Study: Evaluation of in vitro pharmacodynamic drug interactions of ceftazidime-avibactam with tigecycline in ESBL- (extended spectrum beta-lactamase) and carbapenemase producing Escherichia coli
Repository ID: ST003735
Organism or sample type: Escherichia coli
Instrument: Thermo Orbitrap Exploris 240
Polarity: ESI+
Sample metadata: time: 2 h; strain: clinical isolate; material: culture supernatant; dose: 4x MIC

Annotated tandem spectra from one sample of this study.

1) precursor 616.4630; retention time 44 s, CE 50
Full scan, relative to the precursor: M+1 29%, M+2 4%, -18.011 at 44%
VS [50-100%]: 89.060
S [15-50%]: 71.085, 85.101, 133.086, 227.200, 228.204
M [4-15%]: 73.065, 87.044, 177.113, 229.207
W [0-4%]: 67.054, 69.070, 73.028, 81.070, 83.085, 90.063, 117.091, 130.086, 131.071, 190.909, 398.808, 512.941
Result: Ion C30H66NO11+, likely [M+NH4]+ of C30H62O11; structure open. Class: Organooxygen compounds. (p = 0.94).
Candidates for C30H62O11 [M+NH4]+, with the chance of each: CCCCCCCCCCOCCOCCOCCOCCOCCOCCOCCOCCOCCOCCO 46%; other 54%
Peak assignments: 227.200 = C14H27O2+; 177.113 = C8H17O4+; 133.086 = C6H13O3+; 89.060 = C4H9O2+; 87.044 = C4H7O2+; 85.101 = C6H13+; 73.065 = C4H9O+; 71.085 = C5H11+

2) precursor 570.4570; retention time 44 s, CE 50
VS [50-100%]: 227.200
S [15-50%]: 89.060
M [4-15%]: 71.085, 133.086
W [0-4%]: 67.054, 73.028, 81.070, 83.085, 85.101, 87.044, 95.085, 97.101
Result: Ion C29H64NO9+, likely [M+NH4]+ of C29H60O9; structure open. (p = 0.93).
Candidates for C29H60O9 [M+NH4]+, with the chance of each: CCCCCCCCCCCCCOCCOCCOCCOCCOCCOCCOCCOCCO 26%; CC(C)CCCCCCCCCCOCCOCCOCCOCCOCCOCCOCCOCCO 6%; CCCCCCCCCCOCCOCCOCCOCCOCCOCCOCCOCCOC(C)C 5%; CCCCCCCCCCCOCCOCCOCCOCCOCCOCCOCCOCCOCC (in silico) 3%; other 60%
Peak assignments: 227.200 = C14H27O2+; 133.086 = C6H13O3+; 89.060 = C4H9O2+; 71.085 = C5H11+

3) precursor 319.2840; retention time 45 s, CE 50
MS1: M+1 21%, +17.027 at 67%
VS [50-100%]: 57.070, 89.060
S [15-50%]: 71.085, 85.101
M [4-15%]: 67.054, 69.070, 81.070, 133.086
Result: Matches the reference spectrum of Triethylene Glycol Monododecyl Ether. Formula C18H38O4, ion [M+H]+, structure CCCCCCCCCCCCOCCOCCOCCO. Chain isomers are possible.
Peak assignments: 85.101 = C6H13+; 71.085 = C5H11+; 69.070 = C5H9+; 57.070 = C4H9+

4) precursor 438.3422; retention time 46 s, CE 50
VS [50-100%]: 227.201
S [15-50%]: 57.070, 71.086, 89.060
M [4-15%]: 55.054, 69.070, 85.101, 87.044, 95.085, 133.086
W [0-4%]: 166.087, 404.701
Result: Ion C22H48NO7+, likely [M+NH4]+ of C22H44O7; structure open. (p = 0.96).
Peak assignments: 227.201 = C14H27O2+; 133.086 = C6H13O3+; 95.085 = C7H11+; 89.060 = C4H9O2+; 87.044 = C4H7O2+; 85.101 = C6H13+; 71.086 = C5H11+; 69.070 = C5H9+; 57.070 = C4H9+; 55.054 = C4H7+

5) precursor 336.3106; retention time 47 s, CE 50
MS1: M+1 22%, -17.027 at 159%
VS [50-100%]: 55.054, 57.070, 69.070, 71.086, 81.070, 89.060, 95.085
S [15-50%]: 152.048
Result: Ion formula C18H42NO4+; adduct and structure open. This ion alone may not settle the call. (p = 0.96).
Peak assignments: 95.085 = C7H11+; 81.070 = C6H9+; 71.086 = C5H11+; 69.070 = C5H9+; 57.070 = C4H9+; 55.054 = C4H7+

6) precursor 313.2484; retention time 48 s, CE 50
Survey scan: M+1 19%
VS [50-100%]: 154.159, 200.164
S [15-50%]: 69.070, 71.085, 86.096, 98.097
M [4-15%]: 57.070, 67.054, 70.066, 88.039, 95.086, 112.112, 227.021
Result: Ion formula C17H33N2O3+; adduct and structure open. Class: Carboxylic acids and derivatives. (p = 0.93).
Peak assignments: 200.164 = C11H22NO2+; 154.159 = C10H20N+; 112.112 = C7H14N+; 98.097 = C6H12N+; 95.086 = C7H11+; 88.039 = C3H6NO2+; 86.096 = C5H12N+; 71.085 = C5H11+; 70.066 = C4H8N+; 69.070 = C5H9+; 67.054 = C5H7+; 57.070 = C4H9+

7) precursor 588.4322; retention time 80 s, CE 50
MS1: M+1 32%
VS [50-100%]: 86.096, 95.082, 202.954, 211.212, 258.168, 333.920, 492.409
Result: Unassigned.

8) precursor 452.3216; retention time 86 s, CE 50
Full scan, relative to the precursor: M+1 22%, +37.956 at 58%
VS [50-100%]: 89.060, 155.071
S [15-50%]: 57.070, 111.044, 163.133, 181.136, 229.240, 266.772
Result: Ion formula C22H46NO8+; adduct and structure open. (p = 1.00).
Peak assignments: 163.133 = C8H19O3+; 155.071 = C8H11O3+; 111.044 = C6H7O2+; 89.060 = C4H9O2+; 57.070 = C4H9+

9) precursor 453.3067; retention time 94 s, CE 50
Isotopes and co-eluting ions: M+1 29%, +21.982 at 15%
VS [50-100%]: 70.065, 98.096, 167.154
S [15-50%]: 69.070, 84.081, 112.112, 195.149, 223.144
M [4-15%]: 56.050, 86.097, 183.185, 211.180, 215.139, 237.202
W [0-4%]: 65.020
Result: Tentative composition C23H41N4O5+. (p = 0.69).
Peak assignments: 223.144 = C12H19N2O2+; 215.139 = C10H19N2O3+; 211.180 = C12H23N2O+; 195.149 = C11H19N2O+; 183.185 = C11H23N2+; 167.154 = C10H19N2+; 112.112 = C7H14N+; 98.096 = C6H12N+; 86.097 = C5H12N+; 84.081 = C5H10N+; 70.065 = C4H8N+; 69.070 = C5H9+; 56.050 = C3H6N+

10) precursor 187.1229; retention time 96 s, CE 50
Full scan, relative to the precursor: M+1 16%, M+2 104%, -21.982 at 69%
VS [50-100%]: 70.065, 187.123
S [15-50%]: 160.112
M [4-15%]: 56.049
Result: Ion formula C12H15N2+; adduct and structure open. (p = 0.99).
Candidates for C12H14N2 [M+H]+, with the chance of each: 4-phenylpiperidine-4-carbonitrile, N#CC1(c2ccccc2)CCNCC1 13%; 2-phenyl-2-pyrrolidin-1-ylacetonitrile, N#CC(c1ccccc1)N1CCCC1 4%; other 83%
Peak assignments: 187.123 = precursor; 160.112 = C11H14N+; 70.065 = C4H8N+; 56.049 = C3H6N+

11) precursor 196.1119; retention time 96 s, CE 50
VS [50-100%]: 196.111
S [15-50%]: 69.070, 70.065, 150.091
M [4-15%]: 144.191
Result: Ion formula C14H14N+; adduct and structure open. (p = 0.95).
Peak assignments: 196.111 = precursor; 70.065 = C4H8N+; 69.070 = C5H9+

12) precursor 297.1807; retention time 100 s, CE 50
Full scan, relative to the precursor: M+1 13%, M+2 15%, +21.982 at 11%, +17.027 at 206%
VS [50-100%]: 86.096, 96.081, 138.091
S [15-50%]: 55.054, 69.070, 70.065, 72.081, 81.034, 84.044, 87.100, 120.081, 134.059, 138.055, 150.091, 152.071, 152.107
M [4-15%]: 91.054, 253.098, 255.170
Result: Tentative composition C15H25N2O4+. (p = 0.84).
Peak assignments: 255.170 = C13H23N2O3+; 152.107 = C9H14NO+; 152.071 = C8H10NO2+; 150.091 = C9H12NO+; 138.091 = C8H12NO+; 138.055 = C7H8NO2+; 134.059 = C8H8NO+; 120.081 = C8H10N+; 96.081 = C6H10N+; 91.054 = C7H7+; 86.096 = C5H12N+; 84.044 = C4H6NO+; 81.034 = C5H5O+; 72.081 = C4H10N+; 70.065 = C4H8N+; 69.070 = C5H9+; 55.054 = C4H7+
